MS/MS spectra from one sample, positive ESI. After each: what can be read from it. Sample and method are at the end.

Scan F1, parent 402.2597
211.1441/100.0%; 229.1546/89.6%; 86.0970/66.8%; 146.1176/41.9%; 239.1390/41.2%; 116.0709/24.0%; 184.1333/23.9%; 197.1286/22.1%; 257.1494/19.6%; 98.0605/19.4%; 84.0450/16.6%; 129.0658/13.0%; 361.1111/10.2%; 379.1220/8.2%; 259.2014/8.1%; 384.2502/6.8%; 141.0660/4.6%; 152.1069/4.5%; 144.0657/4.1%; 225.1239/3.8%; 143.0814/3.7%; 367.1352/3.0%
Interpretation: Likely formula C19H35N3O6 ([M+H]+, ion C19H36N3O6+). Likely class: Polypeptides. (p = 0.99). tR 6.0 min.
Annotated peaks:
84.0450 C4H6NO+
86.0970 C5H12N+
98.0605 C5H8NO+
116.0709 C5H10NO2+
129.0658 C5H9N2O2+
141.0660 C6H9N2O2+
144.0657 C6H10NO3+
146.1176 C7H16NO2+
152.1069 C9H14NO+
184.1333 C10H18NO2+
197.1286 C10H17N2O2+
211.1441 C11H19N2O2+
229.1546 C11H21N2O3+
239.1390 C12H19N2O3+
257.1494 C12H21N2O4+
259.2014 C13H27N2O3+
384.2502 C19H34N3O5+

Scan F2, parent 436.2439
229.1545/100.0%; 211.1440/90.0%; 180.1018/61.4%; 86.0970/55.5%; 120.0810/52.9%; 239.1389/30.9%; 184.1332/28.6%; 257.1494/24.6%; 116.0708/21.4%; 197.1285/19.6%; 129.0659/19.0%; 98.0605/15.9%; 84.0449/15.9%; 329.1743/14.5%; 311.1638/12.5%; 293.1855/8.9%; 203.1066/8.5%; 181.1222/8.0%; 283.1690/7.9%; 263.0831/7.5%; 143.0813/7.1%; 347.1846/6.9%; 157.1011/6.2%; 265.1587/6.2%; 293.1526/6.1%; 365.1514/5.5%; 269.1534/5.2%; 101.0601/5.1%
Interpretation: Likely formula C22H33N3O6 ([M+H]+, ion C22H34N3O6+). (p = 0.98). tR 6.0 min.
Annotated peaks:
84.0449 C4H6NO+
86.0970 C5H12N+
98.0605 C5H8NO+
101.0601 C5H9O2+
116.0708 C5H10NO2+
120.0810 C8H10N+
129.0659 C5H9N2O2+
143.0813 C6H11N2O2+
157.1011 C12H13+
180.1018 C10H14NO2+
181.1222 C11H17O2+
184.1332 C10H18NO2+
197.1285 C10H17N2O2+
203.1066 C13H15O2+
211.1440 C11H19N2O2+
229.1545 C11H21N2O3+
239.1389 C12H19N2O3+
257.1494 C12H21N2O4+
265.1587 C19H21O+
269.1534 C18H21O2+
283.1690 C19H23O2+
293.1855 C16H25N2O3+
311.1638 C20H23O3+

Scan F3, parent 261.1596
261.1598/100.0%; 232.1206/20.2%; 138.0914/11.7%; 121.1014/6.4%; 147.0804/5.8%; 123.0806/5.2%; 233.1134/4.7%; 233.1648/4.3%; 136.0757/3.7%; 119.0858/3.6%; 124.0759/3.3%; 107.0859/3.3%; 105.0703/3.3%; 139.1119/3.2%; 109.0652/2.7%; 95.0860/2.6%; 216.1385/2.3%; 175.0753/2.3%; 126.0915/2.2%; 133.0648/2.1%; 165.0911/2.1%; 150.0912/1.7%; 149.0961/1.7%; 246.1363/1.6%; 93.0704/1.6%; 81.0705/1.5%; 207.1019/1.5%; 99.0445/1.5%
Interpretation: The ion is C15H21N2O2+. (p = 0.97). tR 6.0 min.
Annotated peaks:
81.0705 C6H9+
93.0704 C7H9+
95.0860 C7H11+
99.0445 C5H7O2+
105.0703 C8H9+
107.0859 C8H11+
109.0652 C7H9O+
119.0858 C9H11+
124.0759 C7H10NO+
126.0915 C7H12NO+
133.0648 C9H9O+
136.0757 C8H10NO+
138.0914 C8H12NO+
139.1119 C9H15O+
147.0804 C10H11O+
149.0961 C10H13O+
150.0912 C9H12NO+
165.0911 C10H13O2+
175.0753 C11H11O2+
216.1385 C14H18NO+
232.1206 C13H16N2O2+•
233.1648 C14H21N2O+
261.1598 C15H21N2O2+ precursor

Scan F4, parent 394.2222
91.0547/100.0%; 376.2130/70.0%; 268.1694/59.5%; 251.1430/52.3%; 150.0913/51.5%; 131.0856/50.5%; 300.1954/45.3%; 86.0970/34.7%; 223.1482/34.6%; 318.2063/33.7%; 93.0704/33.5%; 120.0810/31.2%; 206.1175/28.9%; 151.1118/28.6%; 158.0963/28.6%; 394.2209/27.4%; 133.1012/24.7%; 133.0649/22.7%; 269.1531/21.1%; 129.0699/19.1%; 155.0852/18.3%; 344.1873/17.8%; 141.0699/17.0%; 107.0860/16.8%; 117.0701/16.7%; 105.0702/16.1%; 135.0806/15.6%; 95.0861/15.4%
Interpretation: Likely formula C21H31NO6 ([M+H]+, ion C21H32NO6+). (p = 0.88). tR 6.0 min.
Annotated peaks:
86.0970 C5H12N+
91.0547 C7H7+
93.0704 C7H9+
95.0861 C7H11+
105.0702 C8H9+
107.0860 C8H11+
117.0701 C9H9+
120.0810 C8H10N+
129.0699 C10H9+
131.0856 C10H11+
133.0649 C9H9O+
135.0806 C9H11O+
141.0699 C11H9+
150.0913 C9H12NO+
151.1118 C10H15O+
155.0852 C12H11+
158.0963 C11H12N+
206.1175 C12H16NO2+
251.1430 C18H19O+
268.1694 C18H22NO+
269.1531 C18H21O2+
300.1954 C19H26NO2+
318.2063 C19H28NO3+
376.2130 C21H30NO5+
394.2209 C21H32NO6+ precursor

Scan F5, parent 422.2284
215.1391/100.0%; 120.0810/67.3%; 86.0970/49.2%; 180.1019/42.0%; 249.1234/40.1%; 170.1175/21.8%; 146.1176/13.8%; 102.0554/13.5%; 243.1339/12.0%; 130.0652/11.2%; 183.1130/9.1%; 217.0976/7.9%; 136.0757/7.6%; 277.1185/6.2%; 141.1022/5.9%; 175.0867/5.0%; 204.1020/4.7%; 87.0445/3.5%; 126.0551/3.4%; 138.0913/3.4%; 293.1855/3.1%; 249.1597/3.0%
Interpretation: Likely formula C21H31N3O6 ([M+H]+, ion C21H32N3O6+). Likely class: Polypeptides. (p = 0.96). tR 6.0 min.
Annotated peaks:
86.0970 C5H12N+
102.0554 C4H8NO2+
120.0810 C8H10N+
130.0652 C9H8N+
136.0757 C8H10NO+
141.1022 C7H13N2O+
146.1176 C7H16NO2+
170.1175 C9H16NO2+
175.0867 C10H11N2O+
180.1019 C10H14NO2+
183.1130 C9H15N2O2+
204.1020 C12H14NO2+
215.1391 C10H19N2O3+
217.0976 C12H13N2O2+
243.1339 C11H19N2O4+
249.1234 C13H17N2O3+
277.1185 C14H17N2O4+

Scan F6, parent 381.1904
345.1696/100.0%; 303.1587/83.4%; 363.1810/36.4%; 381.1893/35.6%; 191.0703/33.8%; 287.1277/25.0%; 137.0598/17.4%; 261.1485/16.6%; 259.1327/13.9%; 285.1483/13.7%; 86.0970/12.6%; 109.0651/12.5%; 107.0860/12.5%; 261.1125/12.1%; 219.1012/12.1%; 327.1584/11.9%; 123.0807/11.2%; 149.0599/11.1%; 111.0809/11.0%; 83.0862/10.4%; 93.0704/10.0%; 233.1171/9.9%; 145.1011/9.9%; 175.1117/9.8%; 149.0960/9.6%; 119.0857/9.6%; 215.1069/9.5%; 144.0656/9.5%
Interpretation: Formula C20H28O7 ([M+H]+), rings plus double bonds: 7. No structure assigned. tR 6.1 min.
Annotated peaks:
83.0862 C6H11+
93.0704 C7H9+
107.0860 C8H11+
109.0651 C7H9O+
111.0809 C7H11O+
119.0857 C9H11+
137.0598 C8H9O2+
149.0599 C9H9O2+
149.0960 C10H13O+
175.1117 C12H15O+
191.0703 C11H11O3+
215.1069 C14H15O2+
219.1012 C13H15O3+
233.1171 C14H17O3+
259.1327 C16H19O3+
261.1125 C15H17O4+
261.1485 C16H21O3+
285.1483 C18H21O3+
287.1277 C17H19O4+
303.1587 C18H23O4+
345.1696 C20H25O5+
363.1810 C20H27O6+
381.1893 C20H29O7+ precursor

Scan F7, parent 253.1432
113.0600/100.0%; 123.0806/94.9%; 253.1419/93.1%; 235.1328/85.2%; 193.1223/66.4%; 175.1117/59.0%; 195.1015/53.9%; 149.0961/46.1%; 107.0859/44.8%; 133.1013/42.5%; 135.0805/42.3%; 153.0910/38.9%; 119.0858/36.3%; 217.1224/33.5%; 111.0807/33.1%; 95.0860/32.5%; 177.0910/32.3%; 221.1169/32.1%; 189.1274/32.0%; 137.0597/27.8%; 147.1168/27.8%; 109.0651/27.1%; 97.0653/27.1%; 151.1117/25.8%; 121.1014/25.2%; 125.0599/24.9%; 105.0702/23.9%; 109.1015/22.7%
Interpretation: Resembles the [M+H-H2O]+ spectrum of artemisinin (CC1CCC2C(C)C(=O)OC3OC4(C)CCC1C32OO4, m/z 265.1434); the precursor differs by -C. Ion formula C14H21O4+. The link is tentative. tR 6.1 min.
Annotated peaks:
95.0860 C7H11+
97.0653 C6H9O+
105.0702 C8H9+
107.0859 C8H11+
109.0651 C7H9O+
109.1015 C8H13+
111.0807 C7H11O+
113.0600 C6H9O2+
119.0858 C9H11+
125.0599 C7H9O2+
135.0805 C9H11O+
147.1168 C11H15+
149.0961 C10H13O+
151.1117 C10H15O+
153.0910 C9H13O2+
175.1117 C12H15O+
177.0910 C11H13O2+
189.1274 C13H17O+
193.1223 C12H17O2+
195.1015 C11H15O3+
217.1224 C14H17O2+
235.1328 C14H19O3+
253.1419 C14H21O4+ precursor

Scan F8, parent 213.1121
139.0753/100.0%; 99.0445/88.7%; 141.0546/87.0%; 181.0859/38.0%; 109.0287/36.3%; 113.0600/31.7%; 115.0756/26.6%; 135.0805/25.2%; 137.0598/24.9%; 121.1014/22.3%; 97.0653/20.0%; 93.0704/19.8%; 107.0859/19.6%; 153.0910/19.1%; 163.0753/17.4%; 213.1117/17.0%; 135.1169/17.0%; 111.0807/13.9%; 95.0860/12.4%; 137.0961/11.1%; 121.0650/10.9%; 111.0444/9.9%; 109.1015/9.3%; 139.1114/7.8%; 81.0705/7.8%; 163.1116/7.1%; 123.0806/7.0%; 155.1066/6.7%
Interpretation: The ion is C11H17O4+. (p = 1.00). tR 6.1 min.
Annotated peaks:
81.0705 C6H9+
93.0704 C7H9+
95.0860 C7H11+
97.0653 C6H9O+
99.0445 C5H7O2+
107.0859 C8H11+
109.0287 C6H5O2+
109.1015 C8H13+
111.0444 C6H7O2+
111.0807 C7H11O+
113.0600 C6H9O2+
115.0756 C6H11O2+
121.0650 C8H9O+
135.0805 C9H11O+
135.1169 C10H15+
137.0598 C8H9O2+
137.0961 C9H13O+
139.0753 C8H11O2+
139.1114 C9H15O+
141.0546 C7H9O3+
153.0910 C9H13O2+
155.1066 C9H15O2+
163.0753 C10H11O2+
181.0859 C10H13O3+
213.1117 C11H17O4+ precursor

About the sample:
Source given for the study: environmental samples
Acquired on: Q Exactive
Run details: method: positive mode; material: seawater dissolved organic matter; extract: PPL solid-phase extraction
Study: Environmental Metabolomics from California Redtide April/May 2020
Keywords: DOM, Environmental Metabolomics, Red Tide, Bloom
